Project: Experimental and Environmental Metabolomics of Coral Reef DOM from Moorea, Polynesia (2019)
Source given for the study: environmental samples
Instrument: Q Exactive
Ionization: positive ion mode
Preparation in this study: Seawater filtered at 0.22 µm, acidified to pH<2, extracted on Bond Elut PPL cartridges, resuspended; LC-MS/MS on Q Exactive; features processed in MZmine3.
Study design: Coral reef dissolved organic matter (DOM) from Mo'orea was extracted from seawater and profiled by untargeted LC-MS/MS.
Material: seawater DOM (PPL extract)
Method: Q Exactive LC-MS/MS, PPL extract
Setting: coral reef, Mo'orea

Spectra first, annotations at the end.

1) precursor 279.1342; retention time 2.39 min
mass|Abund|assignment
279.1349|100|C14H19N2O4+ (precursor)
262.1069|5|C14H16NO4+ loss of NH3
261.1237|19|C14H17N2O3+ loss of H2O
261.0875|3|
247.1084|2|C13H15N2O3+ loss of CH4O
244.0966|2|C14H14NO3+ loss of H2O + NH3
235.1444|2|C13H19N2O2+ loss of CO2
234.1122|3|C13H16NO3+ loss of CH3NO
233.1309|6|
219.1133|2|C12H15N2O2+ loss of C2H4O2
218.1183|2|C13H16NO2+ loss of CH3NO2
216.1024|3|C13H14NO2+ loss of CH5NO2
215.1041|2|
190.1230|2|C12H16NO+ loss of C2H3NO3
188.1073|2|C12H14NO+ loss of C2H5NO3
173.0958|3|C12H13O+
149.0238|2|C8H5O3+
147.0919|3|C9H11N2+
145.1012|3|C11H13+
124.0757|2|C7H10NO+
119.0856|2|C9H11+
83.0493|2|C5H7O+
2) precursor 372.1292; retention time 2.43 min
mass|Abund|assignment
355.1408|40|
355.1044|67|
354.1186|56|C16H20NO8+ loss of H2O
337.1294|82|
337.0931|100|C16H17O8+ loss of H2O + NH3
336.1092|33|
319.1180|73|
319.0813|58|C16H15O7+ loss of 2 H2O + NH3
309.0982|50|
308.1143|20|
301.1075|35|
291.1230|42|
291.0867|57|C15H15O6+ loss of CH7NO3
273.1125|49|
273.0761|26|C15H13O5+ loss of CH9NO4
263.0913|23|C14H15O5+
247.0959|20|C14H15O4+
245.1173|23|C15H17O3+
245.0802|31|C14H13O4+
231.1021|23|C14H15O3+
229.0865|20|C14H13O3+
111.0440|20|C6H7O2+
3) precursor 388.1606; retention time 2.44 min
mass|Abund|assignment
371.1343|35|C17H23O9+ loss of NH3
371.0978|38|
353.1244|100|C17H21O8+ loss of H2O + NH3
353.0870|95|
335.1133|90|C17H19O7+ loss of 2 H2O + NH3
335.0762|52|
325.1293|27|C16H21O7+ loss of CH5NO2
325.0924|52|C15H17O8+ loss of C2H9NO
317.1026|53|C17H17O6+ loss of H9NO3
307.1182|60|C16H19O6+ loss of CH7NO3
307.0817|64|C15H15O7+ loss of C2H11NO2
289.1075|61|C16H17O5+ loss of CH9NO4
289.0714|30|C15H13O6+ loss of C2H13NO3
279.0870|25|C14H15O6+
271.0972|31|C16H15O4+
261.1126|30|C15H17O4+
261.0762|28|C14H13O5+
243.1022|35|C15H15O3+
233.0809|24|
217.0864|29|
201.0915|27|C13H13O2+
173.0962|23|C12H13O+
4) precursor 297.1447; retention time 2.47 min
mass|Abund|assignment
297.1454|100|C14H21N2O5+ (precursor)
280.1191|14|C14H18NO5+ loss of NH3
279.1340|32|C14H19N2O4+ loss of H2O
279.0982|14|
262.1080|5|C14H16NO4+ loss of H2O + NH3
261.1242|24|C14H17N2O3+ loss of 2 H2O
252.1225|5|C13H18NO4+ loss of CH3NO
251.1391|5|C13H19N2O3+ loss of CH2O2
251.1031|5|C12H15N2O4+ loss of C2H6O
237.1255|4|
235.1088|10|C12H15N2O3+ loss of C2H6O2
234.1127|6|C13H16NO3+ loss of CH5NO2
234.0767|4|C12H12NO4+ loss of C2H9NO
233.1308|11|
190.1227|5|C12H16NO+
173.0963|4|C12H13O+
165.0953|4|
163.0753|4|C10H11O2+
161.0963|4|C11H13O+
124.0758|16|C7H10NO+
119.0856|4|C9H11+
110.0602|6|C6H8NO+
5) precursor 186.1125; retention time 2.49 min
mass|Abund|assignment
186.1127|91|C9H16NO3+ (precursor)
168.1021|100|C9H14NO2+ loss of H2O
168.0650|6|
158.0813|6|C7H12NO3+ loss of C2H4
155.0704|13|C8H11O3+ loss of CH5N
151.0755|50|C9H11O2+ loss of H2O + NH3
144.0655|5|C6H10NO3+ loss of C3H6
140.1069|4|C8H14NO+ loss of CH2O2
140.0704|5|C7H10NO2+ loss of C2H6O
137.0599|17|C8H9O2+ loss of CH7NO
126.0915|12|C7H12NO+ loss of C2H4O2
126.0551|8|C6H8NO2+ loss of C3H8O
123.0805|32|C8H11O+ loss of CH5NO2
113.0598|8|C6H9O2+ loss of C3H7NO
111.0805|53|C7H11O+ loss of C2H5NO2
109.0649|10|C7H9O+ loss of C2H7NO2
105.0700|9|C8H9+ loss of CH7NO3
95.0856|5|C7H11+ loss of C2H5NO3
93.0700|9|C7H9+ loss of C2H7NO3
88.0759|4|C4H10NO+ loss of C5H6O2
85.0650|10|C5H9O+
81.0701|5|C6H9+
6) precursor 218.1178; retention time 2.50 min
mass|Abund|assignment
218.1174|72|C13H16NO2+ (precursor)
201.1124|13|
200.1069|5|C13H14NO+ loss of H2O
183.1015|3|
172.1114|3|
147.0653|19|
137.0599|4|C8H9O2+ loss of C5H7N
129.0547|26|
126.0551|11|C6H8NO2+ loss of C7H8
120.0809|8|C8H10N+ loss of C5H6O2
111.0441|26|C6H7O2+
101.0598|23|C5H9O2+
91.0543|100|C7H7+
83.0494|4|
81.0337|3|
7) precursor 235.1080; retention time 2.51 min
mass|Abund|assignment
235.1084|100|C12H15N2O3+ (precursor)
217.1356|15|
217.0991|29|
207.1140|7|C11H15N2O2+ loss of CO
203.0817|72|C11H11N2O2+ loss of CH4O
190.0862|6|C11H12NO2+ loss of CH3NO
175.0880|7|
171.0654|8|
161.0711|66|C9H9N2O+ loss of C3H6O2
151.0867|10|C8H11N2O+ loss of C4H4O2
147.0805|6|C10H11O+ loss of C2H4N2O2
145.1014|6|C11H13+ loss of CH2N2O3
143.0705|6|C7H11O3+ loss of C5H4N2
125.0599|8|C7H9O2+
113.0598|64|C6H9O2+
111.0442|14|C6H7O2+
101.0598|6|C5H9O2+
99.0442|9|C5H7O2+
97.0651|7|C6H9O+
95.0492|7|C6H7O+
87.0443|6|C4H7O2+
83.0494|7|C5H7O+
8) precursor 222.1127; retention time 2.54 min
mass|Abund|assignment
222.1126|100|C12H16NO3+ (precursor)
204.1390|3|
204.1021|83|C12H14NO2+ loss of H2O
204.0642|2|
189.0785|2|
178.0857|2|
176.1071|61|C11H14NO+ loss of CH2O2
161.0836|7|
160.0756|2|
148.0756|4|C9H10NO+ loss of C3H6O2
147.0679|12|C9H9NO+•

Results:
1 (279.1342): Ion formula C14H19N2O4+; adduct and structure open. (p = 0.95)
2 (372.1292): Ion formula C16H22NO9+; adduct and structure open.
3 (388.1606): Ion C17H26NO9+, likely [M+NH4]+ of C17H22O9; structure open. (p = 0.99)
4 (297.1447): Ion formula C14H21N2O5+; adduct and structure open. (p = 0.99)
5 (186.1125): Ion formula C9H16NO3+; adduct and structure open.
6 (218.1178): Ion formula C13H16NO2+; adduct and structure open. (p = 0.97)
7 (235.1080): Ion formula C12H15N2O3+; adduct and structure open. (p = 1.00)
8 (222.1127): Ion formula C12H16NO3+; adduct and structure open. (p = 1.00)
